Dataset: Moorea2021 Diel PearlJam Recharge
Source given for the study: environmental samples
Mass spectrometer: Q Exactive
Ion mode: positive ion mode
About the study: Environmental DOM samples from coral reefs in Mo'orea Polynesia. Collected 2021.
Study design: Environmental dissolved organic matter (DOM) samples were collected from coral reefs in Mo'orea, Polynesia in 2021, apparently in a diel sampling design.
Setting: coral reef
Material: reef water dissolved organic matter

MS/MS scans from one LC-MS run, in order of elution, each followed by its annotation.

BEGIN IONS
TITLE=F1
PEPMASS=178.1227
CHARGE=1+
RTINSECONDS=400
178.1227 48 precursor
160.0848 4
133.1016 1
119.0856 44 C9H11+ (C2H5NO lost)
119.0489 1
108.0809 1
105.0698 2
105.0338 2
94.0653 5 C6H8N+ (C5H8O lost)
91.0543 100 C7H7+ (C4H9NO lost)
88.0218 2
END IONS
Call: Composition C11H16NO+; not identified further. Class: Benzene and substituted derivatives.

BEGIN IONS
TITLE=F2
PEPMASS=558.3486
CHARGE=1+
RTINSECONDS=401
541.3232 10 C25H49O12+ (NH3 lost)
391.2341 2
347.2079 3
303.1817 4
259.1532 2
239.1490 6 C10H23O6+
231.1594 3
221.1385 2
187.1332 6 C10H19O3+
177.1125 9 C8H17O4+
143.1069 7 C8H15O2+
143.0702 2
133.0860 50 C6H13O3+
131.0706 3
117.0546 5 C5H9O3+
113.0959 2
107.0705 2
99.0805 26 C6H11O+
99.0441 100 C5H7O2+
89.0598 60 C4H9O2+
87.0442 10 C4H7O2+
81.0702 9 C6H9+
END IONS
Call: Likely formula C25H48O12 ([M+NH4]+, ion C25H52NO12+).

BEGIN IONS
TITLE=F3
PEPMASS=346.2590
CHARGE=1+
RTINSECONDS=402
311.1498 4
283.1902 12 C16H27O4+ (C2H9NO lost)
251.1643 100 C15H23O3+ (C3H13NO2 lost)
233.1540 16 C15H21O2+
215.1427 7 C15H19O+
211.1692 4 C13H23O2+
175.1483 9 C13H19+
175.1115 5 C12H15O+
171.1017 5 C9H15O3+
169.1224 25 C10H17O2+
153.0912 4
151.1118 8 C10H15O+
139.0752 5 C8H11O2+
135.1172 8 C10H15+
133.1010 13 C10H13+
125.0962 36 C8H13O+
123.0806 6 C8H11O+
111.0804 7 C7H11O+
107.0854 4 C8H11+
99.0442 7 C5H7O2+
93.0699 7 C7H9+
85.0286 5 C4H5O2+
END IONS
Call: Composition C18H36NO5+; not identified further.

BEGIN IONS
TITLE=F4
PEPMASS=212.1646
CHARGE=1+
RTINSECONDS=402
212.1646 100 precursor
194.1540 19 C12H20NO+ (H2O lost)
184.1697 12 C11H22NO+ (CO lost)
177.1275 6 C12H17O+ (H2O + NH3 lost)
167.1431 21 C11H19O+ (CH3NO lost)
166.1591 85 C11H20N+ (CH2O2 lost)
159.1169 10 C12H15+ (2 H2O + NH3 lost)
149.1326 63 C11H17+ (CH5NO2 lost)
135.1169 5 C10H15+ (C2H7NO2 lost)
121.1012 14 C9H13+ (C3H9NO2 lost)
114.0914 7 C6H12NO+ (C6H10O lost)
111.0805 10 C7H11O+
109.1013 7 C8H13+
107.0856 20 C8H11+
100.0757 8 C5H10NO+
97.1012 5 C7H13+
97.0649 10 C6H9O+
95.0856 11 C7H11+
93.0700 24 C7H9+
83.0857 28 C6H11+
81.0701 22 C6H9+
79.0545 6 C6H7+
END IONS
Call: Composition C12H22NO2+; not identified further.

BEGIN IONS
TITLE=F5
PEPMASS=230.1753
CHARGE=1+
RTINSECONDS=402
213.1487 3
212.1646 100 C12H22NO2+ (H2O lost)
195.1381 3
194.1540 12 C12H20NO+ (2 H2O lost)
184.1698 6 C11H22NO+ (CH2O2 lost)
177.1275 3
167.1432 9 C11H19O+ (CH5NO2 lost)
166.1592 27 C11H20N+ (CH2O2 + H2O lost)
159.1170 4
149.1326 20 C11H17+ (CH7NO3 lost)
135.1168 2
121.1013 4
114.0914 2
111.0805 3
109.1012 2
107.0856 5 C8H11+
100.0758 2
97.0649 2
95.0856 3
93.0700 5 C7H9+
83.0857 6 C6H11+
81.0701 5 C6H9+
END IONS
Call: Likely formula C12H23NO3 ([M+H]+, ion C12H24NO3+). Class: Fatty Acyls.
Ranked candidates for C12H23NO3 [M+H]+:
12-amino-12-oxododecanoic acid, NC(=O)CCCCCCCCCCC(=O)O (in silico): 0.21
something else: 0.79

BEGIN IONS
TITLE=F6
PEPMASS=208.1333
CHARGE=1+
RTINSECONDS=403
208.1333 100 precursor
153.0546 1
135.0441 83 C8H7O2+ (C4H11N lost)
109.0648 1
107.0493 1
100.0757 10 C5H10NO+
84.9599 2
END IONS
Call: Composition C12H18NO2+; not identified further. Class: Benzene and substituted derivatives.

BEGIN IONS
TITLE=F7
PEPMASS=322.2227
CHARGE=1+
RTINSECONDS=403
305.1395 2
290.1025 2
229.1436 100 C12H21O4+ (C3H11NO2 lost)
211.1325 3
187.0958 2
185.1170 2
167.1061 2
154.1227 16 C9H16NO+
149.0965 5 C10H13O+
139.1117 9 C9H15O+
125.0955 3
121.1010 4 C9H13+
112.1122 13
111.0799 3
107.0848 3
103.0752 4
101.0598 21 C5H9O2+
95.0850 2
93.0699 4
87.0443 4
83.0494 8 C5H7O+
81.0694 2
END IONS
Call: Likely formula C15H28O6 ([M+NH4]+, ion C15H32NO6+).
Ranked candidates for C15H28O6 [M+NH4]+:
COCCOCCOC(=O)CCCCCCCCC(=O)O (in silico): 0.16
something else: 0.84

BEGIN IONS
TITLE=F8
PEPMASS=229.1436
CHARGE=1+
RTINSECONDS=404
229.1437 57 precursor
179.1067 3
175.1110 2
173.1173 26 C9H17O3+ (C3H4O lost)
165.0909 2
155.1067 21 C9H15O2+ (C3H6O2 lost)
151.1121 2
137.0962 10 C9H13O+ (C3H8O3 lost)
135.0805 12 C9H11O+ (C3H10O3 lost)
133.1011 4
119.0856 14 C9H11+
111.0805 5 C7H11O+
109.1013 100 C8H13+
109.0649 2
107.0854 4
103.0392 5 C4H7O3+
95.0856 8 C7H11+
93.0699 7 C7H9+
91.0543 5 C7H7+
85.0650 3
83.0857 5 C6H11+
81.0701 7 C6H9+
END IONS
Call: Composition C12H21O4+; not identified further.

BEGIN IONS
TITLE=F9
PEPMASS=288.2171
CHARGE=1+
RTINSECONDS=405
271.1905 41 C15H27O4+ (NH3 lost)
253.1789 38
243.1417 30
239.1275 64
221.1175 39
214.1802 100 C12H24NO2+ (C3H6O2 lost)
211.1335 28 C12H19O3+ (C3H11NO lost)
207.1383 29 C13H19O2+ (C2H11NO2 lost)
196.1694 47 C12H22NO+ (C3H8O3 lost)
193.1223 34 C12H17O2+ (C3H13NO2 lost)
179.1430 51 C12H19O+
175.1115 37 C12H15O+
161.1327 61 C12H17+
153.0906 53 C9H13O2+
135.1171 32 C10H15+
133.1013 31 C10H13+
114.0914 37
109.1012 32 C8H13+
107.0856 31 C8H11+
97.0649 31 C6H9O+
95.0856 63 C7H11+
81.0702 34 C6H9+
END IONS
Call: Composition C15H30NO4+; not identified further.

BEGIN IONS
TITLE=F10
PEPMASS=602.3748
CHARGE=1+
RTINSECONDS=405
585.3484 9 C27H53O13+ (NH3 lost)
435.2587 4
391.2318 6
347.2068 9
303.1809 9 C15H27O6+
239.1483 4
231.1591 4
231.1241 3
221.1394 2
187.1328 3
177.1123 16 C8H17O4+
151.0968 2
143.1067 7 C8H15O2+
143.0704 4 C7H11O3+
133.0860 73 C6H13O3+
131.0705 4 C6H11O3+
117.0548 3
99.0805 24 C6H11O+
99.0441 83 C5H7O2+
89.0598 100 C4H9O2+
87.0442 15 C4H7O2+
81.0701 12 C6H9+
END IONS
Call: Likely formula C27H52O13 ([M+NH4]+, ion C27H56NO13+).

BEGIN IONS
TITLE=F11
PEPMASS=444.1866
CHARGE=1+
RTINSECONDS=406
409.1490 52 C20H25O9+ (H2O + NH3 lost)
391.1744 1
381.1932 2
365.1246 2
363.1814 1
345.1704 1
299.1128 4 C14H19O7+
285.1483 1
281.1020 11 C14H17O6+
255.0868 3
237.0759 100 C12H13O5+
217.1062 3
193.0496 44 C10H9O4+
173.0810 36 C8H13O4+
155.0704 26 C8H11O3+
149.0233 11 C8H5O3+
129.0549 2
127.0752 2
111.0442 5 C6H7O2+
101.0599 2
99.0442 1
83.0492 3
END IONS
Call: Likely formula C20H26O10 ([M+NH4]+, ion C20H30NO10+).

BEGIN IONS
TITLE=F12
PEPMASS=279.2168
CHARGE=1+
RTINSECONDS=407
279.2172 8 precursor
261.1482 13
243.1382 8
233.1543 8
219.1378 9
203.1433 13
185.1320 9
161.1324 9 C12H17+
159.1172 11
149.0235 10
145.1224 49 C8H17O2+
145.1015 14 C11H13+
135.0803 8 C9H11O+
133.1014 13 C10H13+
119.0857 14 C9H11+
109.0650 20 C7H9O+
105.0699 11 C8H9+
99.0441 25 C5H7O2+
95.0856 11 C7H11+
93.0701 12 C7H9+
87.0806 100 C5H11O+
85.0650 8 C5H9O+
END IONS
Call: Likely formula C14H30O5 ([M+H]+, ion C14H31O5+).
Ranked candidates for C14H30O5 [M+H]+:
CCOCC(C)OCC(C)OCC(C)OCC(C)O: 0.12
2-[2-[2-(2-ethoxypropoxy)propoxy]propoxy]propan-1-ol, CCOC(C)COC(C)COC(C)COC(C)CO: 0.10
something else: 0.78

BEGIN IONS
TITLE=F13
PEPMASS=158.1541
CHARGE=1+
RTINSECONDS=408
158.1541 100 precursor
141.1388 2
125.0026 12
116.1068 1
115.1231 1
114.0925 1
106.9920 12
102.0914 31 C5H12NO+ (C4H8 lost)
98.0967 6 C6H12N+ (C3H8O lost)
97.1016 1
97.0077 5
95.9642 1
95.0856 3 C7H11+ (C2H9NO lost)
85.0648 1 C5H9O+ (C4H11N lost)
84.0809 1
78.9972 2
END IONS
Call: Composition C9H20NO+; not identified further.

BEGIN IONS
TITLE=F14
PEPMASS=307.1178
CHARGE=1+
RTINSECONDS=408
307.1175 21 precursor
289.1784 5
289.1426 4
289.1074 44 C16H17O5+ (H2O lost)
271.1693 3
271.1319 5
229.1227 3
217.0497 100 C12H9O4+ (C4H10O2 lost)
201.1275 2
187.1115 3
173.0958 2
171.1169 2
159.1170 3
151.1119 7 C10H15O+
147.0804 2
145.1010 2
125.0961 3
109.0649 3
107.0855 3
95.0855 3
83.0492 5 C5H7O+
81.0701 3
END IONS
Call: Composition C16H19O6+; not identified further.

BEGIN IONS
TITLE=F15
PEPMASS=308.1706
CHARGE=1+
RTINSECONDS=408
291.1584 4
290.1103 7
273.1488 5
255.1376 12
218.0537 10
217.1064 9 C10H17O5+ (C3H9NO2 lost)
217.0497 5
197.0962 9
195.1019 3
187.0966 86 C9H15O4+
161.0812 11 C7H13O4+
155.0705 25 C8H11O3+
143.0704 11 C7H11O3+
129.0547 8 C6H9O3+
126.0915 9
115.0754 13 C6H11O2+
111.0441 22 C6H7O2+
101.0598 9 C5H9O2+
99.0441 5 C5H7O2+
97.0648 4 C6H9O+
87.0442 100 C4H7O2+
83.0492 5 C5H7O+
END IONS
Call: Likely formula C13H22O7 ([M+NH4]+, ion C13H26NO7+).
Ranked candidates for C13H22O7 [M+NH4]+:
COC(=O)CCCCC(=O)OCCOCCOC(C)=O (in silico): 0.11
something else: 0.89

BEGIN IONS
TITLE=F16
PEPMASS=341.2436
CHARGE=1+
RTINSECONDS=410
341.2449 49 precursor
324.1523 12
306.1425 9
305.1749 9
256.1550 35 C13H22NO4+ (C5H11N lost)
228.1595 11 C12H22NO3+
224.1272 24
206.1176 24
196.1333 100 C11H18NO2+
178.1233 9 C11H16NO+
168.1385 50 C10H18NO+
161.0960 9 C11H13O+
135.0806 10 C9H11O+
131.1070 9 C7H15O2+
129.0910 33 C7H13O2+
114.0914 48 C6H12NO+
111.0441 9 C6H7O2+
105.0703 9 C8H9+
97.0647 9 C6H9O+
96.0808 23 C6H10N+
93.0700 9 C7H9+
86.0965 10 C5H12N+
END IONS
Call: Composition C18H33N2O4+; not identified further.

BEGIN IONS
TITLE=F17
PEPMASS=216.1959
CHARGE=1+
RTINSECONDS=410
216.1957 11 precursor
198.1852 23 C12H24NO+ (H2O lost)
181.1587 51 C12H21O+ (H2O + NH3 lost)
163.1482 100 C12H19+ (2 H2O + NH3 lost)
139.1117 7 C9H15O+ (C3H11NO lost)
135.1168 10 C10H15+ (C2H11NO2 lost)
128.1070 6 C7H14NO+ (C5H12O lost)
125.0961 16
123.1168 8 C9H15+ (C3H11NO2 lost)
121.1012 26 C9H13+ (C3H13NO2 lost)
114.0914 6 C6H12NO+
111.0805 17 C7H11O+
109.1012 10 C8H13+
107.0856 32 C8H11+
100.0757 7 C5H10NO+
97.1012 36 C7H13+
97.0649 15 C6H9O+
95.0856 20 C7H11+
93.0700 15 C7H9+
83.0857 42 C6H11+
81.0701 30 C6H9+
79.0544 5 C6H7+
END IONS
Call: Composition C12H26NO2+; not identified further.

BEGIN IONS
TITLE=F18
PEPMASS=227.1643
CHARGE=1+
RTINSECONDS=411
209.1667 24
191.1431 14 C13H19O+ (2 H2O lost)
173.1327 10 C13H17+ (3 H2O lost)
167.1069 3
151.1119 5 C10H15O+ (C3H8O2 lost)
149.1326 19 C11H17+ (C2H6O3 lost)
147.1169 3
135.0806 4
133.1012 16 C10H13+ (C3H10O3 lost)
127.1118 15 C8H15O+
123.0805 3
121.1013 14 C9H13+
109.1013 100 C8H13+
107.0856 9 C8H11+
100.1122 83
97.0649 3
95.0856 4
93.0700 6 C7H9+
85.0648 5 C5H9O+
83.0857 4 C6H11+
83.0493 3
81.0701 3
END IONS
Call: Likely formula C13H22O3 ([M+H]+, ion C13H23O3+).

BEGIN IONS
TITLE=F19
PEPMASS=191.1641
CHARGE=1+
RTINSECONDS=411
191.1635 3 precursor
173.1321 6
173.0965 11
163.1119 2
149.1327 3
149.0960 5
147.1169 4
145.1014 6
135.0806 5
133.1011 7
131.0856 6
121.1013 5 C9H13+ (CH10O3 lost)
119.0856 2
117.0911 100 C6H13O2+ (C4H10O lost)
115.1119 9 C7H15O+ (C3H8O2 lost)
107.0855 3
105.0700 4
101.0961 3
99.0805 7 C6H11O+ (C4H12O2 lost)
93.0700 2
81.0702 4
75.0444 6 C3H7O2+
END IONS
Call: Likely formula C10H22O3 ([M+H]+, ion C10H23O3+).

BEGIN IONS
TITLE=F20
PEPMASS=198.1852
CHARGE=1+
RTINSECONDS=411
198.1854 100 precursor
181.1588 49 C12H21O+ (NH3 lost)
170.1538 50 C10H20NO+ (C2H4 lost)
163.1486 91 C12H19+ (H2O + NH3 lost)
135.1171 21 C10H15+ (C2H9NO lost)
126.9562 14
125.0962 19 C8H13O+ (C4H11N lost)
124.0756 14
121.1012 38 C9H13+ (C3H11NO lost)
114.0914 53 C6H12NO+ (C6H12 lost)
111.0805 22 C7H11O+ (C5H13N lost)
109.1015 23 C8H13+ (C4H11NO lost)
107.0854 37 C8H11+ (C4H13NO lost)
100.0758 24 C5H10NO+ (C7H14 lost)
97.1013 54 C7H13+
97.0647 14 C6H9O+
95.0855 29 C7H11+
93.0703 18 C7H9+
91.0543 33 C7H7+
86.0601 19 C4H8NO+
83.0857 73 C6H11+
81.0701 34 C6H9+
END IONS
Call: Composition C12H24NO+; not identified further.

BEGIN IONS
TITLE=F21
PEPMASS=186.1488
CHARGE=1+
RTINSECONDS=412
186.1490 35 precursor
169.1222 18 C10H17O2+ (NH3 lost)
154.1228 5 C9H16NO+ (CH4O lost)
151.1119 21 C10H15O+ (H2O + NH3 lost)
144.1386 10 C8H18NO+ (C2H2O lost)
133.1012 39 C10H13+ (2 H2O + NH3 lost)
126.1276 5 C8H16N+ (C2H4O2 lost)
123.1169 36 C9H15+ (CH5NO2 lost)
115.1230 5
109.1013 17 C8H13+ (C2H7NO2 lost)
107.0854 10 C8H11+ (C2H9NO2 lost)
105.0699 6 C8H9+ (C2H11NO2 lost)
98.0967 8 C6H12N+ (C4H8O2 lost)
95.0856 5 C7H11+ (C3H9NO2 lost)
91.0543 12 C7H7+ (C3H13NO2 lost)
88.1123 13 C5H14N+ (C5H6O2 lost)
85.0650 39 C5H9O+
84.9598 6
84.0445 4 C4H6NO+
83.0858 5 C6H11+
81.0701 100 C6H9+
79.0545 5 C6H7+
END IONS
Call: Composition C10H20NO2+; not identified further.

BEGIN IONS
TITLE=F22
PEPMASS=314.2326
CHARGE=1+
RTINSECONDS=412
297.1703 10
279.1590 11
279.1229 8
269.1760 12 C15H25O4+ (C2H7N lost)
251.1650 10 C15H23O3+ (C2H9NO lost)
233.1542 9 C15H21O2+ (C2H11NO2 lost)
224.1278 10
210.1490 14 C12H20NO2+
206.1174 9
182.1542 16 C11H20NO+
153.0911 20 C9H13O2+
146.1176 12 C7H16NO2+
141.1148 21
137.0963 10 C9H13O+
135.0806 11 C9H11O+
129.0911 13 C7H13O2+
117.0547 25 C5H9O3+
114.0914 100 C6H12NO+
109.0647 8 C7H9O+
100.1122 11 C6H14N+
99.0441 14 C5H7O2+
96.0809 13 C6H10N+
END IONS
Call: Composition C17H32NO4+; not identified further.

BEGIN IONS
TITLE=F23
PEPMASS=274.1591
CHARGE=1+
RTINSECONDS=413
274.1592 52 precursor
239.1646 1
225.1484 2
225.1129 1
207.1380 2
197.1174 2
144.0809 60 C10H10N+
131.0856 100 C10H11+
109.1013 3
91.0543 2
END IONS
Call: Likely formula C20H19N ([M+H]+, ion C20H20N+).

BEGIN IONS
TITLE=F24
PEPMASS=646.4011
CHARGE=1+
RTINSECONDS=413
629.3763 5 C29H57O14+ (NH3 lost)
391.2337 3
347.2061 4 C17H31O7+
303.1799 5 C15H27O6+
259.1538 7 C13H23O5+
231.1230 2
215.1279 45 C11H19O4+
187.1335 6 C10H19O3+
177.1122 12 C8H17O4+
143.1070 9 C8H15O2+
143.0703 4 C7H11O3+
133.0861 42 C6H13O3+
131.0702 3
125.0960 4
117.0544 5 C5H9O3+
113.0961 3
99.0806 19 C6H11O+
99.0441 100 C5H7O2+
89.0598 69 C4H9O2+
87.0441 15 C4H7O2+
83.0857 2
81.0701 8 C6H9+
END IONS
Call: Likely formula C29H56O14 ([M+NH4]+, ion C29H60NO14+). Class: Carboxylic acids and derivatives.
Ranked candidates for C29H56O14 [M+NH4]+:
C#CCOCCOCCOCCOCCOCCOCCOCCOCCOCCOCCOCCOCCOCCO: 0.21
something else: 0.79

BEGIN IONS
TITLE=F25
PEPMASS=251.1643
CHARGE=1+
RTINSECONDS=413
251.1639 55 precursor
233.1537 52 C15H21O2+ (H2O lost)
215.1435 18 C15H19O+ (2 H2O lost)
193.1225 20 C12H17O2+ (C3H6O lost)
191.1432 18 C13H19O+ (C2H4O2 lost)
175.1119 50 C12H15O+ (C3H8O2 lost)
173.1328 14 C13H17+ (C2H6O3 lost)
157.1015 16 C12H13+ (C3H10O3 lost)
151.1119 44 C10H15O+
149.0963 18 C10H13O+
147.1169 17 C11H15+
135.0805 16 C9H11O+
133.1013 34 C10H13+
125.0962 44 C8H13O+
123.0806 49 C8H11O+
109.0649 39 C7H9O+
107.0856 21 C8H11+
105.0699 15 C8H9+
99.0442 100 C5H7O2+
95.0856 16 C7H11+
93.0700 31 C7H9+
85.0650 21 C5H9O+
END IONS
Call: Composition C15H23O3+; not identified further.
